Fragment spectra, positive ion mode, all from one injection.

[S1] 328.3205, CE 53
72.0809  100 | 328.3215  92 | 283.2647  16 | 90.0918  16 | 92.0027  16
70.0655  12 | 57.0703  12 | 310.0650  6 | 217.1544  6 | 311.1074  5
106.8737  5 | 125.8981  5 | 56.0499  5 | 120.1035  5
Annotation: Likely formula C20H41NO2 ([M+H]+, ion C20H42NO2+). Likely class: Fatty Acyls. Observed at 7 s.
Fragment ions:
- m/z 56.0499 C3H6N+
- m/z 57.0703 C4H9+
- m/z 70.0655 C4H8N+
- m/z 72.0809 C4H10N+
- m/z 90.0918 C4H12NO+
- m/z 328.3215 C20H42NO2+ (precursor)
Structure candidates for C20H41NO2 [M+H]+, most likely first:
- 0.16 2-(dimethylamino)ethyl hexadecanoate, CCCCCCCCCCCCCCCC(=O)OCCN(C)C
- 0.09 1-(dimethylamino)ethyl hexadecanoate, CCCCCCCCCCCCCCCC(=O)OC(C)N(C)C
- 0.75 none of these

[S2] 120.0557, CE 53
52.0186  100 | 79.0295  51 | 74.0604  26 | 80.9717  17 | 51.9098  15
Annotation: The ion is C6H6N3+. Observed at 17 s.
Fragment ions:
- m/z 52.0186 C3H2N+ (loss of C3H4N2)
- m/z 79.0295 C4H3N2+ (loss of C2H3N)

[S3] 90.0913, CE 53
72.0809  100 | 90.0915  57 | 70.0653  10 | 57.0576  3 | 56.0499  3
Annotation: The ion is C4H12NO+. Likely class: Organonitrogen compounds. Possibly formed in the source. Observed at 23 s.
Fragment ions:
- m/z 72.0809 C4H10N+ (loss of H2O)
- m/z 90.0915 C4H12NO+ (precursor)

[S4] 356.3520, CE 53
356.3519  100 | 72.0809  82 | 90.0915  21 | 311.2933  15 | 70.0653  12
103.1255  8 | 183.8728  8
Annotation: Likely formula C22H45NO2 ([M+H]+, ion C22H46NO2+). Likely class: Fatty Acyls. Observed at 14 s.
Fragment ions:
- m/z 70.0653 C4H8N+
- m/z 72.0809 C4H10N+
- m/z 90.0915 C4H12NO+
- m/z 356.3519 C22H46NO2+ (precursor)
Structure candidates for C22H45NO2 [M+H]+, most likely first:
- 0.28 2-(dimethylamino)ethyl octadecanoate, CCCCCCCCCCCCCCCCCC(=O)OCCN(C)C
- 0.04 1-(dimethylamino)ethyl octadecanoate, CCCCCCCCCCCCCCCCCC(=O)OC(C)N(C)C
- 0.68 none of these

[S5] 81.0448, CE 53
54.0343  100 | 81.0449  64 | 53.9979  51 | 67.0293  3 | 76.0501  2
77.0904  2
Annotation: Likely formula C4H4N2 ([M+H]+, ion C4H5N2+). Observed at 23 s.
Fragment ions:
- m/z 54.0343 C3H4N+ (loss of HCN)
- m/z 81.0449 C4H5N2+ (precursor)
Structure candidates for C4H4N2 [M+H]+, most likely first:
- 0.30 Pyrimidine, c1cncnc1
- 0.17 Pyrazine, c1cnccn1
- 0.09 Succinonitrile, N#CCCC#N
- 0.08 Pyridazine, c1ccnnc1
- 0.06 cyclobut-3-ene-1,2-diimine, N=c1ccc1=N
- 0.30 none of these

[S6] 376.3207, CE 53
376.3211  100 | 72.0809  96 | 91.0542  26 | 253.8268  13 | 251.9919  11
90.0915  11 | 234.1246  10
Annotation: The ion is C24H42NO2+. Likely class: Fatty Acyls. Observed at 20 s.
Fragment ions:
- m/z 72.0809 C4H10N+
- m/z 90.0915 C4H12NO+
- m/z 91.0542 C7H7+
- m/z 376.3211 C24H42NO2+ (precursor)
Structure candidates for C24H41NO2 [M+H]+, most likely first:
- 0.13 CCCCCC=CCC=CCC=CCC=CCCCC(=O)OCCN(C)C
- 0.08 N-(4-hydroxybutyl)icosa-5,8,11,14-tetraenamide, CCCCCC=CCC=CCC=CCC=CCCCC(=O)NCCCCO
- 0.79 none of these

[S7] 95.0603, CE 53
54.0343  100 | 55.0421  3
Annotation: The ion is C5H7N2+. Observed at 23 s.
Fragment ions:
- m/z 54.0343 C3H4N+ (loss of C2H3N)

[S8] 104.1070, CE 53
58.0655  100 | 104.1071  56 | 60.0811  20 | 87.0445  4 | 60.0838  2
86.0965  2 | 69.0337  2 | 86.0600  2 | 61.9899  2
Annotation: The ion is C5H14NO+. Likely class: Organonitrogen compounds. Observed at 17 s.
Fragment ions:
- m/z 58.0655 C3H8N+ (loss of C2H6O)
- m/z 60.0811 C3H10N+ (loss of C2H4O)
- m/z 104.1071 C5H14NO+ (precursor)

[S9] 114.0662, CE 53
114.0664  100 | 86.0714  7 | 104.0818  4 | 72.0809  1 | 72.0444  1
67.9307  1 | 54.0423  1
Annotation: The ion is C4H8N3O+. Observed at 23 s.
Fragment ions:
- m/z 72.0444 C3H6NO+ (loss of CH2N2)
- m/z 86.0714 C3H8N3+ (loss of CO)
- m/z 114.0664 C4H8N3O+ (precursor)
Structure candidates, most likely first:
- 0.14 Creatinine, Cn1cc(O)nc1N as [M+H]+
- 0.12 Creatine, CN(CC(=O)O)C(=N)N as [M+H-H2O]+
- 0.74 none of these

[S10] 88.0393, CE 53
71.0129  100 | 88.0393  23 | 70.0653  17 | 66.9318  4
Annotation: The ion is C3H6NO2+. Observed at 4 s.
Fragment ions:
- m/z 71.0129 C3H3O2+ (loss of NH3)
- m/z 88.0393 C3H6NO2+ (precursor)

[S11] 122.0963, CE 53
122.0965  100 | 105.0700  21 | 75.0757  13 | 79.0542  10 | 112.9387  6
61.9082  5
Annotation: The ion is C8H12N+. Observed at 10 s.
Fragment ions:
- m/z 79.0542 C6H7+ (loss of C2H5N)
- m/z 105.0700 C8H9+ (loss of NH3)
- m/z 122.0965 C8H12N+ (precursor)

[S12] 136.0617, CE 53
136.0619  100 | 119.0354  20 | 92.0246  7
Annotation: The ion is C5H6N5+. Observed at 10 s.
Fragment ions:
- m/z 92.0246 C4H2N3+ (loss of CH4N2)
- m/z 119.0354 C5H3N4+ (loss of NH3)
- m/z 136.0619 C5H6N5+ (precursor)

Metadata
MS platform: Thermo Q Exactive Orbitrap
Preparation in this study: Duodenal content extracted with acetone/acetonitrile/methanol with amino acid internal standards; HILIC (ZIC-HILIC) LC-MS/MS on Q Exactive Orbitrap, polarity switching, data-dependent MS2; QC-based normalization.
Run type: pooled QC
Run details: material: Duodenum; treatment group: Quality Control; sample source: Quality Control; chromatography: HILIC; Merck SeQuant ZIC-HILIC (150 x 2.1 mm, 5 µm)
Title: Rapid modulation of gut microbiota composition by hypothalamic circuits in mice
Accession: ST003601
